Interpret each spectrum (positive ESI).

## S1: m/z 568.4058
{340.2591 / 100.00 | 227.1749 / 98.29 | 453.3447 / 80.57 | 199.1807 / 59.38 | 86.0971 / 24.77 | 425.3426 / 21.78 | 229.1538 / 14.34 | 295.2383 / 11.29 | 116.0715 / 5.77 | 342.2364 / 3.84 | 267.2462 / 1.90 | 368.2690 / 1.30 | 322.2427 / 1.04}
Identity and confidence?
Likely formula C29H53N5O6 ([M+H]+, ion C29H54N5O6+). Elutes at 16.9 min.
Candidates for C29H53N5O6 [M+H]+, with the chance of each: 0.07 CCC(C)C(N)C(=O)NC(CC(C)C)C(=O)NC(C(=O)NC(C(=O)N1CCCC1C(=O)O)C(C)CC)C(C)CC (in silico) | 0.03 CCC(C)C(NC(=O)C(CC(C)C)NC(=O)C(N)CC(C)C)C(=O)NC(CC(C)C)C(=O)N1CCCC1C(=O)O (in silico) | 0.90 not listed
Peak formulas, by exact mass: 453.3447 = C24H45N4O4+ | 425.3426 = C27H43N3O+• | 340.2591 = C18H34N3O3+ | 295.2383 = C17H31N2O2+ | 227.1749 = C12H23N2O2+ | 199.1807 = C11H23N2O+ | 116.0715 = C5H10NO2+ | 86.0971 = C5H12N+

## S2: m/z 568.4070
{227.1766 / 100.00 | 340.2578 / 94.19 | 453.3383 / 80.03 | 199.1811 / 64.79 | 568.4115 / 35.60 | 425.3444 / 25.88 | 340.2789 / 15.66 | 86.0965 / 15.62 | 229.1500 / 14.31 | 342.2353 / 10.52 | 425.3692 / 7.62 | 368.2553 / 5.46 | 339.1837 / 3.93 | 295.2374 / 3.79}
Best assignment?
Likely formula C29H53N5O6 ([M+H]+, ion C29H54N5O6+). Elutes at 17.0 min.
Candidates for C29H53N5O6 [M+H]+, with the chance of each: 0.07 CCC(C)C(N)C(=O)NC(CC(C)C)C(=O)NC(C(=O)NC(C(=O)N1CCCC1C(=O)O)C(C)CC)C(C)CC (in silico) | 0.03 CCC(C)C(NC(=O)C(CC(C)C)NC(=O)C(N)CC(C)C)C(=O)NC(CC(C)C)C(=O)N1CCCC1C(=O)O (in silico) | 0.90 not listed
Peak formulas, by exact mass: 568.4115 = C29H54N5O6+ (precursor) | 453.3383 = C28H43N3O2+• | 368.2553 = C19H34N3O4+ | 342.2353 = C12H32N5O6+ | 340.2789 = C24H36O+• | 227.1766 = C12H23N2O2+ | 199.1811 = C11H23N2O+ | 86.0965 = C5H12N+

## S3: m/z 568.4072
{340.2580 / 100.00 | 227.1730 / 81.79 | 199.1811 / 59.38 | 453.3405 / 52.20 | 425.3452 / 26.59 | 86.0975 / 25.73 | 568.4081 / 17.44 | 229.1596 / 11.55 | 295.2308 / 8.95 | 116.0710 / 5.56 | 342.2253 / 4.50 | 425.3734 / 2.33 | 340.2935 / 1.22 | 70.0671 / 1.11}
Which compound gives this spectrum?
Likely formula C29H53N5O6 ([M+H]+, ion C29H54N5O6+). Likely class: Polypeptides. Elutes at 16.9 min.
Candidates for C29H53N5O6 [M+H]+, with the chance of each: 0.07 CCC(C)C(N)C(=O)NC(CC(C)C)C(=O)NC(C(=O)NC(C(=O)N1CCCC1C(=O)O)C(C)CC)C(C)CC (in silico) | 0.03 CCC(C)C(NC(=O)C(CC(C)C)NC(=O)C(N)CC(C)C)C(=O)NC(CC(C)C)C(=O)N1CCCC1C(=O)O (in silico) | 0.90 not listed
Peak formulas, by exact mass: 568.4081 = C29H54N5O6+ (precursor) | 229.1596 = C16H21O+ | 199.1811 = C11H23N2O+ | 116.0710 = C5H10NO2+ | 86.0975 = C5H12N+

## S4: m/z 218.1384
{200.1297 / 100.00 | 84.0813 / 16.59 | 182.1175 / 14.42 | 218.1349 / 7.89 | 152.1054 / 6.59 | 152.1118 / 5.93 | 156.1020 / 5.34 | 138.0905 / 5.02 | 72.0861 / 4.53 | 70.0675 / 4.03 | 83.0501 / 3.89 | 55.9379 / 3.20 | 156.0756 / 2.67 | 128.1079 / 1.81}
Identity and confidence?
The ion is C10H20NO4+. Elutes at 29.6 min.
Peak formulas, by exact mass: 200.1297 = C10H18NO3+ | 182.1175 = C10H16NO2+ | 156.1020 = C8H14NO2+ | 138.0905 = C8H12NO+ | 84.0813 = C5H10N+

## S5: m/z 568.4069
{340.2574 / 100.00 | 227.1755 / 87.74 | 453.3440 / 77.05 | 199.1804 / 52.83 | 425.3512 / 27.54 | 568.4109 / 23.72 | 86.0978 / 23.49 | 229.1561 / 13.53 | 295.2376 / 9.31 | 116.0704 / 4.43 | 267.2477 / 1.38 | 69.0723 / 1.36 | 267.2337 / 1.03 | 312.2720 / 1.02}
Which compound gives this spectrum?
Likely formula C29H53N5O6 ([M+H]+, ion C29H54N5O6+). Elutes at 16.9 min.
Candidates for C29H53N5O6 [M+H]+, with the chance of each: 0.07 CCC(C)C(N)C(=O)NC(CC(C)C)C(=O)NC(C(=O)NC(C(=O)N1CCCC1C(=O)O)C(C)CC)C(C)CC (in silico) | 0.03 CCC(C)C(NC(=O)C(CC(C)C)NC(=O)C(N)CC(C)C)C(=O)NC(CC(C)C)C(=O)N1CCCC1C(=O)O (in silico) | 0.90 not listed
Peak formulas, by exact mass: 568.4109 = C29H54N5O6+ (precursor) | 453.3440 = C24H45N4O4+ | 340.2574 = C13H34N5O5+ | 295.2376 = C17H31N2O2+ | 229.1561 = C11H21N2O3+ | 227.1755 = C12H23N2O2+ | 199.1804 = C11H23N2O+ | 116.0704 = C5H10NO2+

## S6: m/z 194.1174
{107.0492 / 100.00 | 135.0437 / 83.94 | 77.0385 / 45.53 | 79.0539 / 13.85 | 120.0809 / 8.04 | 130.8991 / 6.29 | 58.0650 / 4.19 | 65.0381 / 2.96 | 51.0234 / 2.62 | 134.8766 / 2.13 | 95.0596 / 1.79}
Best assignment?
The ion is C11H16NO2+. Elutes at 22.1 min.
Peak formulas, by exact mass: 135.0437 = C8H7O2+ | 120.0809 = C8H10N+ | 107.0492 = C7H7O+ | 79.0539 = C6H7+ | 77.0385 = C6H5+ | 58.0650 = C3H8N+

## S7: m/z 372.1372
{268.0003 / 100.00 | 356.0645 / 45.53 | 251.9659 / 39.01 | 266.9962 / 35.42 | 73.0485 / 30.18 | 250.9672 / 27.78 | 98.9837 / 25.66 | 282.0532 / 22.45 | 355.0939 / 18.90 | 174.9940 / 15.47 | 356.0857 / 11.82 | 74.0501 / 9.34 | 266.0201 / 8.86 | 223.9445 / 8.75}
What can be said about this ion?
No annotation. Elutes at 25.2 min.

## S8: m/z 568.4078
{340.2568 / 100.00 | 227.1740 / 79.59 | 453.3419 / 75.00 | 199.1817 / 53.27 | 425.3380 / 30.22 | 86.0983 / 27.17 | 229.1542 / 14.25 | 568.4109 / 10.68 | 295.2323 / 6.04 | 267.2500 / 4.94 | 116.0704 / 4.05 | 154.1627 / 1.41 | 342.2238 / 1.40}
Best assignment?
Likely formula C29H53N5O6 ([M+H]+, ion C29H54N5O6+). Likely class: Polypeptides. Elutes at 16.8 min.
Candidates for C29H53N5O6 [M+H]+, with the chance of each: 0.07 CCC(C)C(N)C(=O)NC(CC(C)C)C(=O)NC(C(=O)NC(C(=O)N1CCCC1C(=O)O)C(C)CC)C(C)CC (in silico) | 0.03 CCC(C)C(NC(=O)C(CC(C)C)NC(=O)C(N)CC(C)C)C(=O)NC(CC(C)C)C(=O)N1CCCC1C(=O)O (in silico) | 0.90 not listed
Peak formulas, by exact mass: 568.4109 = C29H54N5O6+ (precursor) | 453.3419 = C24H45N4O4+ | 425.3380 = C24H45N2O4+ | 340.2568 = C13H34N5O5+ | 229.1542 = C11H21N2O3+ | 199.1817 = C11H23N2O+ | 116.0704 = C5H10NO2+

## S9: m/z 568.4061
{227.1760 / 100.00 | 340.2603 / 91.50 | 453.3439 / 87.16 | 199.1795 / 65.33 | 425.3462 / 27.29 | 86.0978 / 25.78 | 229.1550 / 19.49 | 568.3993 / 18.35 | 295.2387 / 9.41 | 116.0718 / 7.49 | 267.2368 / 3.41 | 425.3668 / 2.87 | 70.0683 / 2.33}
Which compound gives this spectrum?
Likely formula C29H53N5O6 ([M+H]+, ion C29H54N5O6+). Elutes at 16.9 min.
Candidates for C29H53N5O6 [M+H]+, with the chance of each: 0.07 CCC(C)C(N)C(=O)NC(CC(C)C)C(=O)NC(C(=O)NC(C(=O)N1CCCC1C(=O)O)C(C)CC)C(C)CC (in silico) | 0.03 CCC(C)C(NC(=O)C(CC(C)C)NC(=O)C(N)CC(C)C)C(=O)NC(CC(C)C)C(=O)N1CCCC1C(=O)O (in silico) | 0.90 not listed
Peak formulas, by exact mass: 453.3439 = C24H45N4O4+ | 340.2603 = C18H34N3O3+ | 295.2387 = C17H31N2O2+ | 229.1550 = C11H21N2O3+ | 227.1760 = C12H23N2O2+ | 116.0718 = C5H10NO2+

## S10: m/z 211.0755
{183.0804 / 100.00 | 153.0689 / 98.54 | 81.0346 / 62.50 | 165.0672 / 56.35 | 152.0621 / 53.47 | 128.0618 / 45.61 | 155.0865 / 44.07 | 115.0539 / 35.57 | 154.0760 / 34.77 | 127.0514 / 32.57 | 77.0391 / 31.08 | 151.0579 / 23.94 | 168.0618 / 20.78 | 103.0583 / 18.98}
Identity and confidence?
The ion is C14H11O2+. Elutes at 17.1 min.
Peak formulas, by exact mass: 183.0804 = C13H11O+ | 155.0865 = C12H11+ | 152.0621 = C12H8+• | 128.0618 = C10H8+• | 115.0539 = C9H7+ | 81.0346 = C5H5O+ | 77.0391 = C6H5+

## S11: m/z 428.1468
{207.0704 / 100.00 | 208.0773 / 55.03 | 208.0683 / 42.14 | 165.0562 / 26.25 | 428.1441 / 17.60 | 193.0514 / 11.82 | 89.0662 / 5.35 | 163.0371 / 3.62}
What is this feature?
Not annotated. Elutes at 18.6 min.

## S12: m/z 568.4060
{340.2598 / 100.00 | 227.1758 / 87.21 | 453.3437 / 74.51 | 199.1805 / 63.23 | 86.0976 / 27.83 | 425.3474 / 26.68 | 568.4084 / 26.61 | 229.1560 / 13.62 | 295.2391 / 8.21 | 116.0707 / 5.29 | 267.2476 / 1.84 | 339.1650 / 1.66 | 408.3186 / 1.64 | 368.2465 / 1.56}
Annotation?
Likely formula C29H53N5O6 ([M+H]+, ion C29H54N5O6+). Elutes at 16.9 min.
Candidates for C29H53N5O6 [M+H]+, with the chance of each: 0.07 CCC(C)C(N)C(=O)NC(CC(C)C)C(=O)NC(C(=O)NC(C(=O)N1CCCC1C(=O)O)C(C)CC)C(C)CC (in silico) | 0.03 CCC(C)C(NC(=O)C(CC(C)C)NC(=O)C(N)CC(C)C)C(=O)NC(CC(C)C)C(=O)N1CCCC1C(=O)O (in silico) | 0.90 not listed
Peak formulas, by exact mass: 568.4084 = C29H54N5O6+ (precursor) | 453.3437 = C24H45N4O4+ | 425.3474 = C23H45N4O3+ | 340.2598 = C18H34N3O3+ | 295.2391 = C17H31N2O2+ | 229.1560 = C11H21N2O3+ | 227.1758 = C12H23N2O2+ | 199.1805 = C11H23N2O+ | 116.0707 = C5H10NO2+ | 86.0976 = C5H12N+

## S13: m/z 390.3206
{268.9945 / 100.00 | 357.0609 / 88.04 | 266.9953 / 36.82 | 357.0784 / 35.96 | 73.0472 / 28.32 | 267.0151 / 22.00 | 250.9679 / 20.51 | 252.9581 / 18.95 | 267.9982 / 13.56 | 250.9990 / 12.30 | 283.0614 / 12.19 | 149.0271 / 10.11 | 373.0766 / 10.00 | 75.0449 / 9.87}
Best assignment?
No annotation. Elutes at 26.7 min.

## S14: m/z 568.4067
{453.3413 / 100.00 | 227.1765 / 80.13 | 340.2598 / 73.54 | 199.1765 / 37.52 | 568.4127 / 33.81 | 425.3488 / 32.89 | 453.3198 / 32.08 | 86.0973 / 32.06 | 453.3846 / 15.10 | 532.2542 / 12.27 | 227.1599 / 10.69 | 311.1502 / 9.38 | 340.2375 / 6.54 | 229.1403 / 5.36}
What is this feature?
Likely formula C29H53N5O6 ([M+H]+, ion C29H54N5O6+). Elutes at 17.0 min.
Candidates for C29H53N5O6 [M+H]+, with the chance of each: 0.07 CCC(C)C(N)C(=O)NC(CC(C)C)C(=O)NC(C(=O)NC(C(=O)N1CCCC1C(=O)O)C(C)CC)C(C)CC (in silico) | 0.03 CCC(C)C(NC(=O)C(CC(C)C)NC(=O)C(N)CC(C)C)C(=O)NC(CC(C)C)C(=O)N1CCCC1C(=O)O (in silico) | 0.90 not listed
Peak formulas, by exact mass: 568.4127 = C29H54N5O6+ (precursor) | 453.3413 = C24H45N4O4+ | 453.3198 = C26H45O6+ | 425.3488 = C23H45N4O3+ | 340.2598 = C18H34N3O3+ | 227.1765 = C12H23N2O2+ | 86.0973 = C5H12N+

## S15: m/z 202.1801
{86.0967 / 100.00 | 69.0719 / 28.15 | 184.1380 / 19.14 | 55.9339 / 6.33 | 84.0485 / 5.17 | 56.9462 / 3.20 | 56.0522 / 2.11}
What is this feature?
Likely formula C11H23NO2 ([M+H]+, ion C11H24NO2+). Elutes at 16.6 min.
Peak formulas, by exact mass: 86.0967 = C5H12N+

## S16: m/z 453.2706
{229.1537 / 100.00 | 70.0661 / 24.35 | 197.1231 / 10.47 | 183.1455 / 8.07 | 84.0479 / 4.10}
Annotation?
The ion is C22H37N4O6+. Elutes at 15.4 min.
Peak formulas, by exact mass: 229.1537 = C11H21N2O3+ | 70.0661 = C4H8N+

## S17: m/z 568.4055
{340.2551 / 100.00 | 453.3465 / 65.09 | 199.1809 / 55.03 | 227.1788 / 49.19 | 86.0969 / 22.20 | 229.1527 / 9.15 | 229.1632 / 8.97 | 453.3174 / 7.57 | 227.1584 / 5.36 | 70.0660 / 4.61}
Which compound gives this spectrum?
Likely formula C29H53N5O6 ([M+H]+, ion C29H54N5O6+). Likely class: Polypeptides. Elutes at 17.0 min.
Candidates for C29H53N5O6 [M+H]+, with the chance of each: 0.07 CCC(C)C(N)C(=O)NC(CC(C)C)C(=O)NC(C(=O)NC(C(=O)N1CCCC1C(=O)O)C(C)CC)C(C)CC (in silico) | 0.03 CCC(C)C(NC(=O)C(CC(C)C)NC(=O)C(N)CC(C)C)C(=O)NC(CC(C)C)C(=O)N1CCCC1C(=O)O (in silico) | 0.90 not listed
Peak formulas, by exact mass: 453.3465 = C24H45N4O4+ | 340.2551 = C13H34N5O5+ | 227.1788 = C17H23+ | 199.1809 = C11H23N2O+ | 86.0969 = C5H12N+ | 70.0660 = C4H8N+

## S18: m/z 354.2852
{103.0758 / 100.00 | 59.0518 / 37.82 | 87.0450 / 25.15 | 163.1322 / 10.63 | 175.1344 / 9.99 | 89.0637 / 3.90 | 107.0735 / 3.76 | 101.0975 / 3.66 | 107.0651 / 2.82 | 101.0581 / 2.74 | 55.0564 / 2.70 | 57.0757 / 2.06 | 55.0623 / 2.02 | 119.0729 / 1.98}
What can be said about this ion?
Likely formula C17H36O6 ([M+NH4]+, ion C17H40NO6+). Elutes at 27.7 min.
Candidates for C17H36O6 [M+NH4]+, with the chance of each: 0.42 CCCCOCCOCCOCOCCOCCOCCCC | 0.58 not listed
Peak formulas, by exact mass: 175.1344 = C9H19O3+ | 163.1322 = C8H19O3+ | 103.0758 = C5H11O2+ | 87.0450 = C4H7O2+

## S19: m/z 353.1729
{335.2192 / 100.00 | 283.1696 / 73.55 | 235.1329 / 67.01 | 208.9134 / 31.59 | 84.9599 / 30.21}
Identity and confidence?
No annotation. Elutes at 20.3 min.

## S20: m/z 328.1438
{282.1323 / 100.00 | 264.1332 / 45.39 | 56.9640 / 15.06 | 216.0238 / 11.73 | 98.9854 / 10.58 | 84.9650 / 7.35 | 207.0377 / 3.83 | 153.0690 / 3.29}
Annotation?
Not annotated. Elutes at 19.5 min.

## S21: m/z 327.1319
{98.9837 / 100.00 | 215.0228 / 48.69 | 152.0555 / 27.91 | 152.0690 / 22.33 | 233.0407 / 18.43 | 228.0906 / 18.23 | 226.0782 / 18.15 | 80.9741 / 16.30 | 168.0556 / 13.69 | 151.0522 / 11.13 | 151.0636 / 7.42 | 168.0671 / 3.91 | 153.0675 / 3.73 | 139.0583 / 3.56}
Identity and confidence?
Unassigned. Elutes at 15.5 min.

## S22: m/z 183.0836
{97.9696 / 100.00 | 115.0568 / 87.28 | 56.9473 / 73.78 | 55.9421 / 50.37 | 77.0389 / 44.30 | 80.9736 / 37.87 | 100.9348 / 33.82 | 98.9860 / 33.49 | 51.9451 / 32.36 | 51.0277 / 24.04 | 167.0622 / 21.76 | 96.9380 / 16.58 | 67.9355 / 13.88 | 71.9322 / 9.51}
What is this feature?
No annotation. Elutes at 29.7 min.

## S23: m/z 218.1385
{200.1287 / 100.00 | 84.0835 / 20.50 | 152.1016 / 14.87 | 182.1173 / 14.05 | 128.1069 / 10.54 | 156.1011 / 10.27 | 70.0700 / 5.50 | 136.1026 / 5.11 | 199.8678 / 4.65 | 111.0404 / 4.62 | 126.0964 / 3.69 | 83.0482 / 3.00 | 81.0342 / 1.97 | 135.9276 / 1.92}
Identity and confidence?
The ion is C10H20NO4+. Elutes at 29.8 min.
Peak formulas, by exact mass: 200.1287 = C10H18NO3+ | 182.1173 = C10H16NO2+ | 156.1011 = C8H14NO2+ | 128.1069 = C7H14NO+

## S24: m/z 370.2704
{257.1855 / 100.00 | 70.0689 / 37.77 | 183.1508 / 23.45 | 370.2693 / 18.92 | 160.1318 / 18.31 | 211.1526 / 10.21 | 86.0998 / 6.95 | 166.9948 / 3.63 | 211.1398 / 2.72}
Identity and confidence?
Likely formula C19H35N3O4 ([M+H]+, ion C19H36N3O4+). Elutes at 16.5 min.
Peak formulas, by exact mass: 370.2693 = C19H36N3O4+ (precursor) | 257.1855 = C13H25N2O3+ | 183.1508 = C10H19N2O+

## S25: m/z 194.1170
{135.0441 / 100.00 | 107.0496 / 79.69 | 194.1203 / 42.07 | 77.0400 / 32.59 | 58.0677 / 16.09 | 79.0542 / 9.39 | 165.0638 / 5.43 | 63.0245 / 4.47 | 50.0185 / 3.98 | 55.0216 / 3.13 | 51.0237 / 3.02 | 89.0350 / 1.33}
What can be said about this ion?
The ion is C11H16NO2+. Elutes at 29.6 min.
Candidates for C11H16NO2 [M]+, with the chance of each: 0.12 (4-carboxyphenyl)methyl-trimethylazanium, C[N+](C)(C)Cc1ccc(C(=O)O)cc1 | 0.05 C[N+](C)(C)CC(=O)c1ccc(O)cc1 (in silico) | 0.83 not listed
Peak formulas, by exact mass: 135.0441 = C8H7O2+ | 107.0496 = C7H7O+ | 79.0542 = C6H7+

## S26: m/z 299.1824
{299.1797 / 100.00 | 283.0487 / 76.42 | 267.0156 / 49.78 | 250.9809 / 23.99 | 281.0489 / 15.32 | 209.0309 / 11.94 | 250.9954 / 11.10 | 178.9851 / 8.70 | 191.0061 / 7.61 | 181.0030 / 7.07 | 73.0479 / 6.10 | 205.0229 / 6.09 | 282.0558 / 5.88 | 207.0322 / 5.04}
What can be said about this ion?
No annotation. Elutes at 24.6 min.

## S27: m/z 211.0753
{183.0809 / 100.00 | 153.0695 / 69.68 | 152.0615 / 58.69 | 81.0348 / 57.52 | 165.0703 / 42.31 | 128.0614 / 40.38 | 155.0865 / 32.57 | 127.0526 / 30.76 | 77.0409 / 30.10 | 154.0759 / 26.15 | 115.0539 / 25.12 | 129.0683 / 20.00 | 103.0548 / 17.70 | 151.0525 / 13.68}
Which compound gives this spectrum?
The ion is C14H11O2+. Elutes at 17.2 min.
Peak formulas, by exact mass: 183.0809 = C13H11O+ | 165.0703 = C13H9+ | 155.0865 = C12H11+ | 153.0695 = C12H9+ | 152.0615 = C12H8+• | 128.0614 = C10H8+• | 115.0539 = C9H7+ | 103.0548 = C8H7+ | 81.0348 = C5H5O+

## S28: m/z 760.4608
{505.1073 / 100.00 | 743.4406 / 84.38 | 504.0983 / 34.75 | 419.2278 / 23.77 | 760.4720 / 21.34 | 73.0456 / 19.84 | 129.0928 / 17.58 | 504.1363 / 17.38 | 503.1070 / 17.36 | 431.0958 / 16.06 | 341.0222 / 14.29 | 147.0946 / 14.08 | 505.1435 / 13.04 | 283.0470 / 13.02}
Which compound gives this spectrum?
Not annotated. Elutes at 30.2 min.

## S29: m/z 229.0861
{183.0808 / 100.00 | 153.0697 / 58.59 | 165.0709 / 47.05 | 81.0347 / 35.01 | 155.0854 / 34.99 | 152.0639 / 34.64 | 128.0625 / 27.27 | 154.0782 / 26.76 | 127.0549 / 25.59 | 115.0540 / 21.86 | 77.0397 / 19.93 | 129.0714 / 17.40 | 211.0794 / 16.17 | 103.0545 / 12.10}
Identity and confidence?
Likely formula C14H12O3 ([M+H]+, ion C14H13O3+). Elutes at 17.2 min.
Peak formulas, by exact mass: 183.0808 = C13H11O+ | 165.0709 = C13H9+ | 155.0854 = C12H11+ | 154.0782 = C12H10+• | 153.0697 = C12H9+ | 128.0625 = C10H8+• | 127.0549 = C10H7+ | 115.0540 = C9H7+ | 103.0545 = C8H7+ | 81.0347 = C5H5O+ | 77.0397 = C6H5+

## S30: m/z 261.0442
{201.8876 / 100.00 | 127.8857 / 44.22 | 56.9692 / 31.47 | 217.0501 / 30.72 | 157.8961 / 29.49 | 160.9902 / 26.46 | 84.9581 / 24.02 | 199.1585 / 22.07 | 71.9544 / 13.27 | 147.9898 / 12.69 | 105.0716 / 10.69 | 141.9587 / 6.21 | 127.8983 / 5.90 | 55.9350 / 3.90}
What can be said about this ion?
Unknown. Elutes at 29.2 min.

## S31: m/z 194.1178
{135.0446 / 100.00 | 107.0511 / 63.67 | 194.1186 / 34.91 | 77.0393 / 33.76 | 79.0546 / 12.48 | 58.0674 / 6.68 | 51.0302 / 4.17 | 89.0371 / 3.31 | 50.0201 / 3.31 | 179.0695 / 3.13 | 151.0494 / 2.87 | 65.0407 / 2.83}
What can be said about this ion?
The ion is C11H16NO2+. Elutes at 29.7 min.
Peak formulas, by exact mass: 194.1186 = C11H16NO2+ (precursor) | 135.0446 = C8H7O2+ | 79.0546 = C6H7+ | 77.0393 = C6H5+

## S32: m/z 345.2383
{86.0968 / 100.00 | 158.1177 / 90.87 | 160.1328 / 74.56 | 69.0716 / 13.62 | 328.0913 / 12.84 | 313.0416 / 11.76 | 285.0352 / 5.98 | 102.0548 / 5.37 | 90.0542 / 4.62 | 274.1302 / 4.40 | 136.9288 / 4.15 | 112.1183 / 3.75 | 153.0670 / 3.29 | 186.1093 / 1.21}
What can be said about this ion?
Likely formula C17H32N2O5 ([M+H]+, ion C17H33N2O5+). Elutes at 20.7 min.
Peak formulas, by exact mass: 160.1328 = C8H18NO2+ | 158.1177 = C8H16NO2+ | 102.0548 = C4H8NO2+ | 90.0542 = C3H8NO2+ | 86.0968 = C5H12N+

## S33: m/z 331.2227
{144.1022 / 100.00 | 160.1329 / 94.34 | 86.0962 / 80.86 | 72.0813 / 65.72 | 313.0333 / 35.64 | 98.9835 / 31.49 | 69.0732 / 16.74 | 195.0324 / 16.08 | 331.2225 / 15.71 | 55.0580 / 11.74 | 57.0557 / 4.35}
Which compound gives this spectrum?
Likely formula C16H30N2O5 ([M+H]+, ion C16H31N2O5+). Elutes at 18.7 min.
Peak formulas, by exact mass: 331.2225 = C16H31N2O5+ (precursor) | 160.1329 = C8H18NO2+ | 144.1022 = C7H14NO2+ | 86.0962 = C5H12N+ | 72.0813 = C4H10N+

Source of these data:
Source given for the study: vinegar
Instrument: Agilent 5977B,  TripleTOF5600
Material: commercial vinegar
Data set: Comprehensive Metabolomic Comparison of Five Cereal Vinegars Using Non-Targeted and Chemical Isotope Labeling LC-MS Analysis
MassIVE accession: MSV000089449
